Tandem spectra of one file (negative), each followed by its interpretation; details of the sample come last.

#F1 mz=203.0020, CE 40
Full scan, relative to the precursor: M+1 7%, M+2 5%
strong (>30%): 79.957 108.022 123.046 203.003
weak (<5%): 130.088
Likely formula C7H8O5S ([M-H]-, ion C7H7O5S-). tR 7.8 min.
Ranked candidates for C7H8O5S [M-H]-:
  2-Methoxyphenol sulfate, COc1ccccc1OS(=O)(=O)O, p=0.26
  3-Methoxyphenol sulfate, COc1cccc(OS(=O)(=O)O)c1, p=0.07
  not listed, p=0.67
Peak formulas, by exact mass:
  m/z 203.003 C7H7O5S- precursor
  m/z 123.046 C7H7O2- loss of SO3
  m/z 108.022 C6H4O2-•

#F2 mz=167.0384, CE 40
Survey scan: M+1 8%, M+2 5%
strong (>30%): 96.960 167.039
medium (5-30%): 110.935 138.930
Likely formula C5H12O4S ([M-H]-, ion C5H11O4S-). tR 8.1 min.
Ranked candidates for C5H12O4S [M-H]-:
  1-pentanol sulfate, CCCCCOS(=O)(=O)O, p=0.13
  not listed, p=0.87
Peak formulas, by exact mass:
  m/z 167.039 C5H11O4S- precursor
  m/z 96.960 HO4S- loss of C5H10

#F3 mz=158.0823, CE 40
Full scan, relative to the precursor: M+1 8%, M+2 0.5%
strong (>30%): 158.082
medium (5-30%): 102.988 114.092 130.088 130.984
Likely formula C7H13NO3 ([M-H]-, ion C7H12NO3-). tR 8.1 min.
Ranked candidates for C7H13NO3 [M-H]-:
  3-amino-5-methyl-2-oxohexanoic acid, CC(C)CC(N)C(=O)C(=O)O, p=0.18
  2-formamido-4-methylpentanoic acid, CC(C)CC(NC=O)C(=O)O, p=0.16
  2-formamido-3-methylpentanoic acid, CCC(C)C(NC=O)C(=O)O, p=0.06
  3-amino-4-methyl-2-oxohexanoic acid, CCC(C)C(N)C(=O)C(=O)O, p=0.06
  2-(2-methylbutylamino)-2-oxoacetic acid, CCC(C)CNC(=O)C(=O)O, p=0.06
  not listed, p=0.48
Peak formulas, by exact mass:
  m/z 158.082 C7H12NO3- precursor
  m/z 130.088 C6H12NO2- loss of CO
  m/z 114.092 C6H12NO- loss of CO2

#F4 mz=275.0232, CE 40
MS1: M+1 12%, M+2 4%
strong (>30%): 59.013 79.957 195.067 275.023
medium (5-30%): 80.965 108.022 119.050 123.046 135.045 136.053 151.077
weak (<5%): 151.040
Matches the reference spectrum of Dihydro-ferulic acid sulfate. Formula C10H12O7S, ion [M-H]-, structure COc1cc(CCC(=O)O)ccc1OS(=O)(=O)O. tR 8.0 min.
Peak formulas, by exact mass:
  m/z 275.023 C10H11O7S- precursor
  m/z 195.067 C10H11O4- from *Oc1ccc(CCC(=O)O)cc1OC
  m/z 151.077 C9H11O2- loss of CO5S
  m/z 151.040 C8H7O3- loss of C2H4O4S
  m/z 136.053 C8H8O2-•
  m/z 135.045 C8H7O2- loss of C2H4O5S
  m/z 123.046 C7H7O2- loss of C3H4O5S
  m/z 119.050 C8H7O- loss of C2H4O6S
  m/z 80.965 HO3S- loss of C10H10O4
  m/z 59.013 C2H3O2- acetate or sugar cross-ring ion

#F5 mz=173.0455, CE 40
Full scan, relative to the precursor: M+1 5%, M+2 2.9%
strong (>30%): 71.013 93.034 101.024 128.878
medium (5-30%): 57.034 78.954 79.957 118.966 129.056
The ion is C7H9O5-. tR 8.0 min.
Peak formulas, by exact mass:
  m/z 129.056 C6H9O3- loss of CO2
  m/z 101.024 C4H5O3- loss of C3H4O2
  m/z 93.034 C6H5O- loss of CH4O4
  m/z 71.013 C3H3O2- loss of C4H6O3
  m/z 57.034 C3H5O- loss of C4H4O4

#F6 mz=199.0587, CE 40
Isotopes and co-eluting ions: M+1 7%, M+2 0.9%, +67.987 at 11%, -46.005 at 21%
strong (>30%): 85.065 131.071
The ion is C7H12NaO5-. This ion alone may not settle the call. tR 8.0 min.
Peak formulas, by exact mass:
  m/z 131.071 C6H11O3- loss of CHNaO2
  m/z 85.065 C5H9O- loss of C2H3NaO4

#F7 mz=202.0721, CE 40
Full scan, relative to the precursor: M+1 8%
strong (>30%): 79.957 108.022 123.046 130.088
Likely formula C8H13NO5 ([M-H]-, ion C8H12NO5-). tR 7.8 min.
Peak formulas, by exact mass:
  m/z 130.088 C6H12NO2- loss of C2O3
  m/z 123.046 C7H7O2- loss of CH5NO3
  m/z 108.022 C6H4O2-•

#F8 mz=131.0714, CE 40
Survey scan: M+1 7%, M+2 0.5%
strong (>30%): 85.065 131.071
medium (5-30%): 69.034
The ion is C6H11O3-. tR 8.0 min.
Peak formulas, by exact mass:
  m/z 131.071 C6H11O3- precursor
  m/z 85.065 C5H9O- loss of CH2O2
  m/z 69.034 C4H5O- loss of C2H6O2

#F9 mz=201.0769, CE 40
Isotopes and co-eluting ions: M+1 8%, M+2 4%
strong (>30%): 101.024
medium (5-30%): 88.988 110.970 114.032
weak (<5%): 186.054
The ion is C9H13O5-. tR 8.1 min.
Peak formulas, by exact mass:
  m/z 101.024 C4H5O3- loss of C5H8O2
  m/z 88.988 C2HO4- loss of C7H12O

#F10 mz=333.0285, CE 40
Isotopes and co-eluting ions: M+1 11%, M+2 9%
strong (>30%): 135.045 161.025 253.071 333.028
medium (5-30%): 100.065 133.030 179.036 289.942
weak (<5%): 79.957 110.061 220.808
Likely formula C12H14O9S ([M-H]-, ion C12H13O9S-). tR 8.0 min.
Peak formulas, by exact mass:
  m/z 333.028 C12H13O9S- precursor
  m/z 253.071 C12H13O6- loss of SO3
  m/z 179.036 C9H7O4- loss of C3H6O5S
  m/z 161.025 C9H5O3- loss of C3H8O6S
  m/z 135.045 C8H7O2- loss of C4H6O7S
  m/z 133.030 C8H5O2- loss of C4H8O7S

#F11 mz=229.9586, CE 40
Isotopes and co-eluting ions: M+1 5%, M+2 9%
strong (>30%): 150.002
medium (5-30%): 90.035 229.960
Likely formula C7H5NO4S2 ([M-H]-, ion C7H4NO4S2-). tR 7.9 min.
Peak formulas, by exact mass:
  m/z 229.960 C7H4NO4S2- precursor
  m/z 150.002 C7H4NOS- loss of SO3
  m/z 90.035 C6H4N- loss of CO4S2

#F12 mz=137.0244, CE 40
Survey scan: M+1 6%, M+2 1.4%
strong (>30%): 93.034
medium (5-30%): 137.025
Likely formula C7H6O3 ([M-H]-, ion C7H5O3-). tR 7.9 min.
Ranked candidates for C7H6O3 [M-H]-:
  Salicylic acid, O=C(O)c1ccccc1O, p=0.19
  4-Hydroxybenzoic acid, O=C(O)c1ccc(O)cc1, p=0.19
  3-hydroxybenzoic acid, O=C(O)c1cccc(O)c1, p=0.05
  not listed, p=0.57
Peak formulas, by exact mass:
  m/z 137.025 C7H5O3- precursor
  m/z 93.034 C6H5O- loss of CO2

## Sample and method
Organism or sample type: Canis lupus familiaris
Instrument: Thermo Q Exactive Orbitrap
Material: serum
This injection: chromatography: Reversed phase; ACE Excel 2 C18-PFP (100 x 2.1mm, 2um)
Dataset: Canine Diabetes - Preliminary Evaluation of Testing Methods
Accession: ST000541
